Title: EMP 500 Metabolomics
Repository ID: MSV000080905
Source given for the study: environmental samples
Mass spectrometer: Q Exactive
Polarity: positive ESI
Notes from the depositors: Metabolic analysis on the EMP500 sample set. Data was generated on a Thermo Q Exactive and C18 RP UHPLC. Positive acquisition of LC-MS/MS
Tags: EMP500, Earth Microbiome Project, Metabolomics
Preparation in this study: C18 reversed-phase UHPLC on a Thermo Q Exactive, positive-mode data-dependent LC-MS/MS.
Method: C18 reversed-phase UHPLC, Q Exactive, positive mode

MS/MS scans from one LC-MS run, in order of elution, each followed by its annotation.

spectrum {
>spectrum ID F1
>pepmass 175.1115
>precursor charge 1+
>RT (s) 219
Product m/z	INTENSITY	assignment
91.0542	999	C7H7+ (C5H8O lost)
175.1117	434	C12H15O+ (precursor)
157.1013	239	C12H13+ (H2O lost)
129.0699	144	C10H9+ (C2H6O lost)
69.0338	113	C4H5O+ (C8H10 lost)
83.0493	105	C5H7O+ (C7H8 lost)
119.0855	96	C9H11+ (C3H4O lost)
147.1167	96	C11H15+ (CO lost)
105.0698	90	C8H9+ (C4H6O lost)
131.0855	80	C10H11+ (C2H4O lost)
87.0441	78
107.0493	66	C7H7O+ (C5H8 lost)
133.1010	50	C10H13+ (C2H2O lost)
133.0649	49	C9H9O+ (C3H6 lost)
79.0544	49	C6H7+ (C6H8O lost)
92.0574	48
97.0648	43	C6H9O+ (C6H6 lost)
69.0702	40
147.0648	38
85.0286	35
81.0700	35
111.0440	31
55.0547	30
67.0546	27
129.0548	26
57.0340	26
145.1008	25
93.0699	24
}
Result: Composition C12H15O+; not identified further. (p = 1.00)

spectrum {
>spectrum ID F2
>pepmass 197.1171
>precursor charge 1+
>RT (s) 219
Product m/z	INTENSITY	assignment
119.0856	999	C9H11+ (C2H6O3 lost)
91.0542	931	C7H7+ (C4H10O3 lost)
67.0546	427	C5H7+ (C6H10O3 lost)
117.0698	396	C9H9+ (C2H8O3 lost)
79.0544	374	C6H7+ (C5H10O3 lost)
105.0699	348	C8H9+ (C3H8O3 lost)
133.1011	327	C10H13+ (CH2O2 + H2O lost)
83.0493	204	C5H7O+ (C6H10O2 lost)
161.0961	194	C11H13O+ (2 H2O lost)
81.0336	179	C5H5O+ (C6H12O2 lost)
81.0700	168	C6H9+ (C5H8O3 lost)
143.0856	152	C11H11+ (3 H2O lost)
95.0491	139	C6H7O+ (C5H10O2 lost)
95.0855	122	C7H11+ (C4H6O3 lost)
155.0853	115
71.0493	111	C4H7O+ (C7H10O2 lost)
55.0548	101	C4H7+ (C7H10O3 lost)
69.0701	95	C5H9+ (C6H8O3 lost)
93.0697	89	C7H9+ (C4H8O3 lost)
141.0697	89
129.0700	82	C10H9+ (CH8O3 lost)
179.1069	76	C11H15O2+ (H2O lost)
113.0596	74	C6H9O2+ (C5H8O lost)
137.0959	73	C9H13O+ (C2H4O2 lost)
109.1011	72	C8H13+ (C3H4O3 lost)
85.0649	70	C5H9O+ (C6H8O2 lost)
113.9637	70
73.0286	62	C3H5O2+ (C8H12O lost)
}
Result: Composition C11H17O3+; not identified further. (p = 0.98)

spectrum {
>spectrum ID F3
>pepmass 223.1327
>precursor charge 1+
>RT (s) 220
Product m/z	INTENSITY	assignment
95.0491	999	C6H7O+ (C7H12O2 lost)
163.1118	215	C11H15O+ (C2H4O2 lost)
81.0700	108	C6H9+ (C7H10O3 lost)
95.0855	97	C7H11+ (C6H8O3 lost)
145.1012	75	C11H13+ (C2H6O3 lost)
223.1322	53	C13H19O3+ (precursor)
67.0546	52	C5H7+ (C8H12O3 lost)
93.0698	52	C7H9+ (C6H10O3 lost)
155.9745	50
147.0805	47	C10H11O+ (C3H8O2 lost)
135.1168	45	C10H15+ (C3H4O3 lost)
119.0854	44	C9H11+ (C4H8O3 lost)
73.0286	42	C3H5O2+ (C10H14O lost)
79.0544	39
113.9636	38
85.0286	38
96.0523	37
109.0649	36
123.0805	35
89.0599	33
117.0700	33
177.9570	33
105.0700	32
91.0542	32
121.1012	32
107.0856	31
81.0335	29
121.0647	29
}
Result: Composition C13H19O3+; not identified further. (p = 0.99)

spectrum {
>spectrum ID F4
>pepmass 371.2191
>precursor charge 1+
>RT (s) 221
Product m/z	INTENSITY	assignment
371.2198	999	C21H32NaO4+ (precursor)
95.0855	283	C7H11+
131.0854	217	C10H11+
81.0699	185	C6H9+
91.0542	175	C7H7+
93.0698	168	C7H9+
105.0698	164	C8H9+
119.0855	158	C9H11+
161.0959	147	C11H13O+
69.0702	136	C5H9+
79.0544	125	C6H7+
145.1010	124	C11H13+
89.0596	123
147.0805	113	C10H11O+
117.0701	106	C9H9+
67.0545	102	C5H7+
107.0853	100	C8H11+
55.0547	99	C4H7+
157.1013	97	C12H13+
143.0855	95	C11H11+
121.1012	92	C9H13+
169.1012	90	C13H13+
191.1064	90	C12H15O2+ (C9H17NaO2 lost)
97.0647	89	C6H9O+
133.1012	86	C10H13+
129.0695	84	C10H9+
173.0959	79	C12H13O+ (C9H19NaO3 lost)
175.1115	77	C12H15O+ (C9H17NaO3 lost)
}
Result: Composition C21H32NaO4+; not identified further. This ion alone may not settle the call. (p = 0.96)

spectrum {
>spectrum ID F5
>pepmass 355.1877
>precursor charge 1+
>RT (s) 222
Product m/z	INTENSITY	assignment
355.1880	999	C20H28NaO4+ (precursor)
337.1768	168	C20H26NaO3+ (H2O lost)
285.1093	32	C15H18NaO4+ (C5H10 lost)
151.0752	27	C9H11O2+
105.0698	26	C8H9+
81.0700	21	C6H9+
93.0698	19	C7H9+
338.1799	18
69.0701	15	C5H9+
79.0543	15	C6H7+
91.0540	14	C7H7+
119.0856	13	C9H11+
157.1011	12	C12H13+ (C8H15NaO4 lost)
95.0855	11	C7H11+
131.0852	11	C10H11+
67.0545	10	C5H7+
97.0648	10	C6H9O+
123.0803	10	C8H11O+
71.0494	9	C4H7O+
107.0856	9	C8H11+
117.0698	9	C9H9+
133.1014	9	C10H13+
129.0700	8	C10H9+
145.1014	8	C11H13+
259.1294	8	C14H20NaO3+ (C6H8O lost)
109.0651	7	C7H9O+
107.0490	7	C7H7O+
89.0597	7
}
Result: Ion C20H28NaO4+, likely [M+Na]+ of C20H28O4; structure open. (p = 0.99)

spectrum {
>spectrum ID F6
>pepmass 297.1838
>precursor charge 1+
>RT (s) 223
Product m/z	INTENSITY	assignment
297.1845	999	C20H25O2+ (precursor)
133.0648	428	C9H9O+ (C11H16O lost)
155.0856	218	C12H11+ (C8H14O2 lost)
279.1720	195
169.1011	176	C13H13+ (C7H12O2 lost)
137.0960	174	C9H13O+ (C11H12O lost)
183.1171	173	C14H15+ (C6H10O2 lost)
129.0698	167	C10H9+ (C10H16O2 lost)
95.0854	164	C7H11+
181.1012	154	C14H13+ (C6H12O2 lost)
195.1167	153	C15H15+ (C5H10O2 lost)
237.1642	151	C18H21+ (C2H4O2 lost)
81.0700	135	C6H9+
93.0698	130	C7H9+
79.0544	126	C6H7+
71.0495	126	C4H7O+
67.0545	122	C5H7+
143.0855	122	C11H11+ (C9H14O2 lost)
131.0855	122	C10H11+ (C10H14O2 lost)
255.1741	119	C18H23O+ (C2H2O lost)
261.1635	118	C20H21+ (2 H2O lost)
107.0855	110	C8H11+ (C12H14O2 lost)
145.1011	104	C11H13+ (C9H12O2 lost)
117.0694	102	C9H9+ (C11H16O2 lost)
251.1799	102	C19H23+ (CH2O2 lost)
167.0856	99	C13H11+ (C7H14O2 lost)
91.0542	98	C7H7+
185.1327	96	C14H17+ (C6H8O2 lost)
}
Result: Composition C20H25O2+; not identified further. (p = 1.00)

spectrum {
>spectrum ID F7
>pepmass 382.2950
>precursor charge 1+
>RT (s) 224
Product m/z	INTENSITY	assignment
99.0440	999	C5H7O2+
105.0700	614	C8H9+
81.0699	600	C6H9+
301.2155	586	C20H29O2+ (C2H11NO2 lost)
93.0699	552	C7H9+
119.0856	550	C9H11+
131.0857	543	C10H11+
79.0545	477	C6H7+
117.0698	475	C9H9+
69.0701	452	C5H9+
133.1012	445	C10H13+
143.0857	438	C11H11+
91.0542	429	C7H7+
67.0545	414	C5H7+
185.0956	390	C13H13O+ (C9H27NO3 lost)
71.0493	363	C4H7O+
95.0855	362	C7H11+
145.1010	356	C11H13+
107.0853	341	C8H11+
85.0285	312	C4H5O2+
189.1632	309	C14H21+ (C8H19NO4 lost)
139.0754	305	C8H11O2+
129.0698	296	C10H9+
157.1013	279	C12H13+
117.0547	277	C5H9O3+
107.0491	253	C7H7O+
121.1012	251	C9H13+
97.0648	248	C6H9O+
}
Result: Composition C22H40NO4+; not identified further. (p = 0.97)

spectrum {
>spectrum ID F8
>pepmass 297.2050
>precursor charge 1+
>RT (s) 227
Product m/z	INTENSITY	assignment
279.1950	999	C17H27O3+ (H2O lost)
137.0961	639	C9H13O+ (C8H16O3 lost)
261.1846	477	C17H25O2+ (2 H2O lost)
133.0647	274	C9H9O+ (C8H20O3 lost)
233.1899	264	C16H25O+ (CH2O2 + H2O lost)
71.0494	219	C4H7O+
181.1586	211	C12H21O+ (C5H8O3 lost)
95.0855	158	C7H11+
81.0700	139	C6H9+
149.0961	114	C10H13O+ (C7H16O3 lost)
251.2004	106	C16H27O2+ (CH2O2 lost)
107.0855	93	C8H11+ (C9H18O4 lost)
280.1984	93
93.0699	90	C7H9+
109.1012	89	C8H13+ (C9H16O4 lost)
121.1012	83	C9H13+ (C8H16O4 lost)
111.0804	81	C7H11O+ (C10H18O3 lost)
133.1010	78	C10H13+ (C7H16O4 lost)
135.0804	75	C9H11O+ (C8H18O3 lost)
147.1168	68	C11H15+ (C6H14O4 lost)
119.0855	64	C9H11+ (C8H18O4 lost)
67.0545	64	C5H7+
105.0698	58	C8H9+ (C9H20O4 lost)
83.0856	58	C6H11+
69.0701	57	C5H9+
163.1116	56	C11H15O+ (C6H14O3 lost)
123.1167	56	C9H15+ (C8H14O4 lost)
69.0337	52	C4H5O+
}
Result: Ion C17H29O4+, likely [M+H]+ of C17H28O4; structure open. (p = 0.81)

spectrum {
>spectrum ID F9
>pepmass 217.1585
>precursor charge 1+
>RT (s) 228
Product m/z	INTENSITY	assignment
217.1587	999	C15H21O+ (precursor)
117.0699	724	C9H9+ (C6H12O lost)
131.0856	466	C10H11+ (C5H10O lost)
157.1011	446	C12H13+ (C3H8O lost)
129.0701	417	C10H9+ (C5H12O lost)
91.0543	401	C7H7+ (C8H14O lost)
105.0698	390	C8H9+ (C7H12O lost)
119.0856	385	C9H11+ (C6H10O lost)
143.0856	340	C11H11+ (C4H10O lost)
171.1164	313	C13H15+ (C2H6O lost)
199.1495	309
199.1117	295
93.0699	293	C7H9+ (C8H12O lost)
171.1004	280
133.1012	269	C10H13+ (C5H8O lost)
69.0702	266	C5H9+ (C10H12O lost)
155.0854	259	C12H11+ (C3H10O lost)
79.0543	248	C6H7+ (C9H14O lost)
81.0700	245	C6H9+ (C9H12O lost)
55.0547	219	C4H7+ (C11H14O lost)
135.1171	216	C10H15+ (C5H6O lost)
56.9653	213
95.0855	189	C7H11+ (C8H10O lost)
67.0545	186	C5H7+ (C10H14O lost)
170.1075	185
155.0715	101
173.1325	98	C13H17+ (C2H4O lost)
147.0806	92	C10H11O+ (C5H10 lost)
}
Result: Composition C15H21O+; not identified further. (p = 1.00)

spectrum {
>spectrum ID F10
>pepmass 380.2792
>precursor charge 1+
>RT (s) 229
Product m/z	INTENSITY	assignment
151.1118	999	C10H15O+
251.1640	821	C15H23O3+ (C7H15NO lost)
71.0858	590	C5H11+
99.0804	564	C6H11O+
117.0698	401	C9H9+
201.1275	306	C14H17O+ (C8H21NO3 lost)
183.1168	236	C14H15+ (C8H23NO4 lost)
135.0803	197	C9H11O+
131.0857	184	C10H11+
299.1992	172	C20H27O2+ (C2H11NO2 lost)
129.0699	157	C10H9+
317.2108	156	C20H29O3+ (C2H9NO lost)
91.0541	153	C7H7+
93.0698	142	C7H9+
155.0853	141	C12H11+
157.1010	120	C12H13+
119.0855	120	C9H11+
314.1450	119
81.0701	119	C6H9+
79.0544	114	C6H7+
107.0854	114	C8H11+
95.0855	112	C7H11+
105.0700	108	C8H9+
141.0699	108	C11H9+
67.0546	105	C5H7+
199.1118	100	C14H15O+ (C8H23NO3 lost)
233.1540	95	C15H21O2+ (C7H17NO2 lost)
143.0854	95	C11H11+
}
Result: Composition C22H38NO4+; not identified further. (p = 0.96)

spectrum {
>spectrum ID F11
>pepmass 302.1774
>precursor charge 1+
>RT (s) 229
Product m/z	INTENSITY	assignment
169.1046	999	C10H17S+ (C5H11NO3 lost)
215.1101	769	C11H19O2S+ (C4H9NO lost)
232.1365	351	C11H22NO2S+ (C4H6O lost)
186.1311	199	C10H20NS+ (C5H8O3 lost)
159.0838	185	C8H15OS+ (C7H13NO2 lost)
127.0576	135	C7H11S+ (C8H17NO3 lost)
256.1727	116	C14H26NOS+ (CH2O2 lost)
135.1168	93	C10H15+ (C5H13NO3S lost)
157.1046	77	C9H17S+ (C6H11NO3 lost)
88.0757	61	C4H10NO+
71.0494	59	C4H7O+
170.1080	46
113.0419	44	C6H9S+ (C9H19NO3 lost)
216.1134	43
127.1118	40
93.0699	38
181.1225	31
107.0856	29
187.1149	25
95.0855	24
81.0700	24
109.1012	23
197.0996	20
}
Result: Ion C15H28NO3S+, likely [M+H]+ of C15H27NO3S; structure open. Class: Carboxylic acids and derivatives. (p = 0.95)

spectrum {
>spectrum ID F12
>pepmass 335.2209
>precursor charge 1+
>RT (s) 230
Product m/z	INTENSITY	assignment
335.2190	999	C20H31O4+ (precursor)
107.0855	592	C8H11+
69.0702	494	C5H9+
111.0440	431
93.0699	417	C7H9+
149.0961	388	C10H13O+ (C10H18O3 lost)
131.0855	289	C10H11+
99.0441	279
79.0544	264	C6H7+
117.0698	262	C9H9+
163.1117	253
81.0700	247	C6H9+
105.0699	246	C8H9+
91.0542	236	C7H7+
121.1012	217	C9H13+
83.0856	212
135.0804	203	C9H11O+
317.2111	195
167.1066	191
299.1999	189
119.0855	186	C9H11+
133.1011	186	C10H13+
107.0491	182	C7H7O+
171.1168	172	C13H15+ (C7H16O4 lost)
145.1012	169	C11H13+ (C9H18O4 lost)
139.1115	167
71.0858	166
173.0961	165
}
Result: Formula C20H30O4, ion [M+H]+. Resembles 7-hydroxy-1,4a-dimethyl-9-oxo-7-propan-2-yl-2,3,4,4b,5,6,10,10a-octahydrophenanthrene-1-carboxylic acid (CC(C)C1(O)C=C2C(=O)CC3C(C)(C(=O)O)CCCC3(C)C2CC1) but not peak for peak; possibly an isomer.

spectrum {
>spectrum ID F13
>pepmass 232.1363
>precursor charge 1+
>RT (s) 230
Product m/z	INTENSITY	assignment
169.1045	999	C10H17S+ (CH5NO2 lost)
215.1101	558	C11H19O2S+ (NH3 lost)
135.1167	199	C10H15+ (CH7NO2S lost)
157.1039	133	C9H17S+ (C2H5NO2 lost)
127.0577	130	C7H11S+ (C4H11NO2 lost)
93.0698	104	C7H9+ (C4H13NO2S lost)
113.0421	86	C6H9S+ (C5H13NO2 lost)
131.0856	82	C10H11+ (CH11NO2S lost)
171.1174	80
91.0542	69	C7H7+ (C4H15NO2S lost)
199.1117	64
95.0854	57	C7H11+ (C4H11NO2S lost)
107.0855	55	C8H11+ (C3H11NO2S lost)
181.1223	55	C11H17O2+ (H5NS lost)
170.1078	53
117.0700	53	C9H9+ (C2H13NO2S lost)
129.0700	52
79.0545	52	C6H7+ (C5H15NO2S lost)
81.0702	47	C6H9+ (C5H13NO2S lost)
186.1317	32
215.1421	29
155.0863	29
105.0698	28
216.1123	25
67.0546	24
69.0702	24
158.0490	24
143.0856	24
}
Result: Composition C11H22NO2S+; not identified further. Class: Carboxylic acids and derivatives. (p = 0.99) May be an in-source fragment of F11.

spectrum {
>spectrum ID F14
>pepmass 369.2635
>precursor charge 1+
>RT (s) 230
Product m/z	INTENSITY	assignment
73.0650	999	C4H9O+
319.2263	198	C20H31O3+ (CH6O2 lost)
81.0700	130	C6H9+
351.2532	107	C21H35O4+ (H2O lost)
147.1167	97	C11H15+
95.0855	86	C7H11+
291.2308	75	C19H31O2+ (C2H6O3 lost)
69.0701	73	C5H9+
155.1066	71	C9H15O2+
197.1534	67	C12H21O2+ (C9H16O3 lost)
71.0494	61	C4H7O+
67.0546	59	C5H7+
135.1167	56	C10H15+
165.1275	52	C11H17O+
119.0855	51	C9H11+
301.2153	48	C20H29O2+ (CH8O3 lost)
109.1012	47	C8H13+
121.1011	39
107.0855	38
93.0699	37
91.0542	36
153.0907	36
105.0699	35
85.0648	34
137.0963	32
183.1378	31
101.0961	30
201.1481	30
}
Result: Composition C21H37O5+; not identified further. (p = 0.99)

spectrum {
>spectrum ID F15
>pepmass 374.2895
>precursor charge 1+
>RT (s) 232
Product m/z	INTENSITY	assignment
173.1174	999	C9H17O3+
187.1329	730	C10H19O3+ (C10H21NO2 lost)
71.0494	669	C4H7O+
107.0855	606	C8H11+
81.0700	579	C6H9+
275.2002	528	C18H27O2+ (C2H13NO3 lost)
125.0960	491	C8H13O+
109.1011	486	C8H13+
95.0855	443	C7H11+
93.0698	428	C7H9+
67.0545	415	C5H7+
155.1065	401	C9H15O2+
177.1274	396	C12H17O+ (C8H23NO4 lost)
159.1170	379	C12H15+
121.1011	371	C9H13+
203.1273	368	C10H19O4+ (C10H21NO lost)
241.1792	365	C14H25O3+ (C6H15NO2 lost)
133.1012	324	C10H13+
69.0701	306	C5H9+
79.0544	301	C6H7+
119.0855	280	C9H11+
97.1012	273	C7H13+
135.1168	247	C10H15+
131.0854	239	C10H11+
91.0543	221	C7H7+
105.0697	209	C8H9+
289.2157	193	C19H29O2+ (CH11NO3 lost)
147.1166	192	C11H15+
}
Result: Ion C20H40NO5+, likely [M+NH4]+ of C20H36O5; structure open. (p = 0.94)

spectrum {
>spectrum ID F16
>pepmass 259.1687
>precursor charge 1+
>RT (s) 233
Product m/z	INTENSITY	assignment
259.1688	999	C17H23O2+ (precursor)
117.0698	689	C9H9+ (C8H14O2 lost)
131.0854	590	C10H11+ (C7H12O2 lost)
223.1480	353	C17H19+ (2 H2O lost)
241.1584	337	C17H21O+ (H2O lost)
91.0541	318	C7H7+ (C10H16O2 lost)
93.0698	265	C7H9+ (C10H14O2 lost)
199.1479	264	C15H19+ (C2H4O2 lost)
119.0854	206	C9H11+ (C8H12O2 lost)
145.1011	201	C11H13+ (C6H10O2 lost)
67.0545	195	C5H7+ (C12H16O2 lost)
181.1010	188	C14H13+ (C3H10O2 lost)
81.0699	187	C6H9+ (C11H14O2 lost)
79.0543	175	C6H7+ (C11H16O2 lost)
157.1011	168	C12H13+ (C5H10O2 lost)
197.1323	147	C15H17+ (C2H6O2 lost)
105.0698	138	C8H9+ (C9H14O2 lost)
159.1167	136	C12H15+ (C5H8O2 lost)
129.0697	113	C10H9+ (C7H14O2 lost)
171.1167	112	C13H15+ (C4H8O2 lost)
161.0960	109	C11H13O+ (C6H10O lost)
187.1116	94	C13H15O+ (C4H8O lost)
133.1010	93	C10H13+ (C7H10O2 lost)
143.0854	92	C11H11+ (C6H12O2 lost)
169.1011	84	C13H13+ (C4H10O2 lost)
213.1633	82	C16H21+ (CH2O2 lost)
195.1166	79	C15H15+ (C2H8O2 lost)
213.1276	77	C15H17O+ (C2H6O lost)
}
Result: Composition C17H23O2+; not identified further. (p = 1.00)

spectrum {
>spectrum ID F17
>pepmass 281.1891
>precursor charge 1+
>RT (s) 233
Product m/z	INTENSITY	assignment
281.1894	999	C20H25O+ (precursor)
263.1791	331	C20H23+ (H2O lost)
221.1327	170	C17H17+ (C3H8O lost)
237.1636	115	C18H21+ (C2H4O lost)
197.1324	110	C15H17+ (C5H8O lost)
207.1170	104	C16H15+ (C4H10O lost)
183.1169	83	C14H15+ (C6H10O lost)
195.1166	82	C15H15+ (C5H10O lost)
169.1012	81	C13H13+ (C7H12O lost)
129.0700	74	C10H9+ (C10H16O lost)
179.0855	67	C14H11+ (C6H14O lost)
155.0856	67	C12H11+ (C8H14O lost)
193.1010	62	C15H13+ (C5H12O lost)
181.1012	61	C14H13+ (C6H12O lost)
81.0700	57	C6H9+
157.1012	56	C12H13+ (C8H12O lost)
167.0855	56	C13H11+ (C7H14O lost)
171.1166	55	C13H15+ (C7H10O lost)
209.1323	54	C16H17+ (C4H8O lost)
95.0855	52	C7H11+ (C13H14O lost)
141.0698	51	C11H9+ (C9H16O lost)
211.1122	46	C15H15O+ (C5H10 lost)
131.0856	46	C10H11+ (C10H14O lost)
239.1432	46	C17H19O+ (C3H6 lost)
197.0957	45	C14H13O+ (C6H12 lost)
145.1011	44	C11H13+ (C9H12O lost)
143.0857	42	C11H11+ (C9H14O lost)
67.0545	41	C5H7+
}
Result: Composition C20H25O+; not identified further. (p = 0.99)

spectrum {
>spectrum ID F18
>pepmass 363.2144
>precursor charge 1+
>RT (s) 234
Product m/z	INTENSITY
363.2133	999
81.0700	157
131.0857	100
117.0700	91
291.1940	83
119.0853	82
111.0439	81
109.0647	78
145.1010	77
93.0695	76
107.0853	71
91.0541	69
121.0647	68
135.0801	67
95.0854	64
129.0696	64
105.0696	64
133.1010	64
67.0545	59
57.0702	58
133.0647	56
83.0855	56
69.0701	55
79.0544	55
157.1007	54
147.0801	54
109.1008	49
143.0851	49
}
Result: Not annotated.

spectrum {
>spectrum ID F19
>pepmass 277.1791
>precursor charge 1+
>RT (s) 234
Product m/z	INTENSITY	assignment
93.0699	999	C7H9+ (C10H16O3 lost)
81.0700	747	C6H9+ (C11H16O3 lost)
107.0855	606	C8H11+ (C9H14O3 lost)
79.0544	553	C6H7+ (C11H18O3 lost)
91.0542	538	C7H7+ (C10H18O3 lost)
131.0855	515	C10H11+ (C7H14O3 lost)
67.0545	512	C5H7+
133.1011	499	C10H13+ (C7H12O3 lost)
121.1012	491	C9H13+ (C8H12O3 lost)
95.0855	487	C7H11+ (C10H14O3 lost)
119.0855	456	C9H11+ (C8H14O3 lost)
117.0698	450	C9H9+ (C8H16O3 lost)
105.0698	445	C8H9+ (C9H16O3 lost)
135.1168	422	C10H15+ (C7H10O3 lost)
111.0804	358	C7H11O+ (C10H14O2 lost)
147.1169	350	C11H15+ (C6H10O3 lost)
145.1011	315	C11H13+ (C6H12O3 lost)
69.0702	313	C5H9+
157.1011	294	C12H13+ (C5H12O3 lost)
149.1325	288	C11H17+ (C6H8O3 lost)
55.0547	273	C4H7+
83.0856	247	C6H11+ (C11H14O3 lost)
163.1118	242
241.1587	237	C17H21O+ (2 H2O lost)
259.1687	237	C17H23O2+ (H2O lost)
71.0858	226
151.1117	218
69.0338	217
}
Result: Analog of Oxandrolone (CC12COC(=O)CC1CCC1C2CCC2(C)C1CCC2(C)O); mass difference -30.0470, -C2H6. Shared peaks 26, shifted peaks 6. So [M+H]+ of C17H24O3. The scaffold is a hypothesis.

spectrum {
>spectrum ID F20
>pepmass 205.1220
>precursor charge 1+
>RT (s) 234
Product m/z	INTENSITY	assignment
145.1012	999	C11H13+ (C2H4O2 lost)
169.1011	664	C13H13+ (2 H2O lost)
187.1116	500	C13H15O+ (H2O lost)
205.1223	488	C13H17O2+ (precursor)
91.0542	348	C7H7+ (C6H10O2 lost)
159.1168	258	C12H15+ (CH2O2 lost)
131.0855	244	C10H11+ (C3H6O2 lost)
117.0698	237	C9H9+ (C4H8O2 lost)
141.0698	228	C11H9+ (C2H8O2 lost)
143.0855	223	C11H11+ (C2H6O2 lost)
105.0698	164	C8H9+ (C5H8O2 lost)
67.0545	81	C5H7+ (C8H10O2 lost)
79.0544	78	C6H7+ (C7H10O2 lost)
177.1274	70	C12H17O+ (CO lost)
85.0648	61	C5H9O+ (C8H8O lost)
146.1045	52
93.0698	52	C7H9+ (C6H8O2 lost)
81.0700	51	C6H9+ (C7H8O2 lost)
170.1048	43
103.0541	43	C8H7+ (C5H10O2 lost)
121.0647	42	C8H9O+ (C5H8O lost)
119.0855	38
188.1151	35
145.0647	32
71.0494	25
154.0775	23
133.1011	23
159.0812	21
}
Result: Composition C13H17O2+; not identified further. (p = 0.99)
